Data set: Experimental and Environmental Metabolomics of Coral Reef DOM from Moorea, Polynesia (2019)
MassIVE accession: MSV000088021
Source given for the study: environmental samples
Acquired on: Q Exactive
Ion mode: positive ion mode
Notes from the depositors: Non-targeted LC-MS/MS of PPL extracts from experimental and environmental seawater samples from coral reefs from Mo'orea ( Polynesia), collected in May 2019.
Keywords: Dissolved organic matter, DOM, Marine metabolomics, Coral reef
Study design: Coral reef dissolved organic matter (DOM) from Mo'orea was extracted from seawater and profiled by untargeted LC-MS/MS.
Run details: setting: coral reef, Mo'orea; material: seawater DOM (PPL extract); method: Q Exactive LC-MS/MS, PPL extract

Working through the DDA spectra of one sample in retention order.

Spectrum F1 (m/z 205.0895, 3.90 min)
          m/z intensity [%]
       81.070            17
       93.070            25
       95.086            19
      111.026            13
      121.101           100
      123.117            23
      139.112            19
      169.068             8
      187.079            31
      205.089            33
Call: Ion formula C9H17O3S+; adduct and structure open.
Peak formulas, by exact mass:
  205.089 precursor
  187.079 C9H15O2S+ (loss of H2O)
  169.068 C9H13OS+ (loss of 2 H2O)
  139.112 C9H15O+ (loss of H2O2S)
  123.117 C9H15+ (loss of H2O3S)
  111.026 C6H7S+ (loss of C3H10O3)
  95.086 C7H11+ (loss of C2H6O3S)
  93.070 C7H9+ (loss of C2H8O3S)
  81.070 C6H9+ (loss of C3H8O3S)

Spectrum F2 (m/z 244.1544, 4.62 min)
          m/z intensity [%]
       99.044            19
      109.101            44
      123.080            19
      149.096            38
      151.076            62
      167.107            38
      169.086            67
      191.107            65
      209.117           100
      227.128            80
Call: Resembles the [M+NH4]+ spectrum of 3-(5,6-dihydroxyheptyl)-4-methyl-2H-furan-5-one (CC1=C(CCCCC(O)C(C)O)COC1=O, m/z 246.1700); the precursor differs by -H2. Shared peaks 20, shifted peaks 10. So [M+NH4]+ of C12H18O4. Treat the relationship as a lead only.
Peak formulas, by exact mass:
  227.128 C12H19O4+ (loss of NH3)
  209.117 C12H17O3+ (loss of H2O + NH3)
  191.107 C12H15O2+ (loss of 2 H2O + NH3)
  169.086 C9H13O3+ (loss of C3H9NO)
  167.107 C10H15O2+ (loss of C2H7NO2)
  151.076 C9H11O2+ (loss of C3H11NO2)
  109.101 C8H13+ (loss of C4H9NO4)

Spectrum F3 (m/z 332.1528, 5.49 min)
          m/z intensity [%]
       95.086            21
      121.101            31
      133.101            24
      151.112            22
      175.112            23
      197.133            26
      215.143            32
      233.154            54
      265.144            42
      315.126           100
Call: Tentative composition C15H26NO5S+.
Peak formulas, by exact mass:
  315.126 C15H23O5S+ (loss of NH3)
  265.144 C15H21O4+ (loss of H5NOS)
  233.154 C15H21O2+ (loss of H5NO3S)
  175.112 C12H15O+ (loss of C3H11NO4S)
  151.112 C10H15O+ (loss of C5H11NO4S)
  95.086 C7H11+

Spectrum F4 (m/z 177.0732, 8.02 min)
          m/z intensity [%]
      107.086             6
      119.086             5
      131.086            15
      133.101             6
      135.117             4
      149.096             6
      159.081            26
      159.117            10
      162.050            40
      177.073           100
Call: Ion formula C11H13S+; adduct and structure open. May be an in-source fragment.
Peak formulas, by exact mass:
  177.073 precursor
  162.050 C10H10S+•
  131.086 C10H11+ (loss of CH2S)
  119.086 C9H11+ (loss of C2H2S)
  107.086 C8H11+ (loss of C3H2S)

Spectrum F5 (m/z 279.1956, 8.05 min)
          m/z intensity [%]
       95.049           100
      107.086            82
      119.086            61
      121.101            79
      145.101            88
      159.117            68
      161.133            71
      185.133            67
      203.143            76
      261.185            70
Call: Level 3: related to the [M+H]+ ion of Rupestonic acid, C=C(C(=O)O)C1CCC(C)C2CC(=O)C(C)=C2C1, with +C2H6 (+30.0470 Da). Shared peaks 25, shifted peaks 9. So [M+H]+ of C17H26O3. The formula is firmer than the structure.
Peak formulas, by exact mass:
  261.185 C17H25O2+ (loss of H2O)
  203.143 C14H19O+ (loss of C3H8O2)
  185.133 C14H17+ (loss of C3H10O3)
  161.133 C12H17+ (loss of C5H10O3)
  159.117 C12H15+ (loss of C5H12O3)
  145.101 C11H13+ (loss of C6H14O3)
  119.086 C9H11+ (loss of C8H16O3)
  107.086 C8H11+ (loss of C9H16O3)
  95.049 C6H7O+ (loss of C11H20O2)
